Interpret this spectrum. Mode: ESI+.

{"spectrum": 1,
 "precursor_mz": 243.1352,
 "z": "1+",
 "msms": [[95.0606,8,"C5H7N2+"],[110.0714,17,"C5H8N3+"],[114.9564,8],[116.9720,14],[120.0557,14,"C6H6N3+"],[122.0714,9,"C6H8N3+"],[134.0714,11,"C7H8N3+"],[136.0872,10,"C7H10N3+"],[149.0825,10,"C7H9N4+ (C5H6N2 lost)"],[150.1027,9,"C8H12N3+ (C4H3N3 lost)"],[161.0824,86,"C8H9N4+ (C4H6N2 lost)"],[162.0780,8,"C7H8N5+ (C5H7N lost)"],[162.0852,8],[163.0979,8,"C8H11N4+ (C4H4N2 lost)"],[178.9597,13],[179.0930,28],[202.1088,100,"C10H12N5+ (C2H3N lost)"],[203.1039,9,"C9H11N6+ (C3H4 lost)"],[203.1125,11],[220.1195,43],[226.1809,20],[243.1360,22,"precursor"]]}
Interpretation: Composition C12H15N6+; not identified further. This ion alone may not settle the call. Estimated probability 0.96. Retention 459 s.

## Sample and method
Organism: Mus musculus
Mass spectrometer: Q Exactive
Study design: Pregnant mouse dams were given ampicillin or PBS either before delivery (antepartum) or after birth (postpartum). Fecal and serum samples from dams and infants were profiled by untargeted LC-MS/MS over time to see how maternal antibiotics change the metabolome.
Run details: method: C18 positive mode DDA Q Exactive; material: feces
Data set: Maternal Infant Mouse Antibiotics
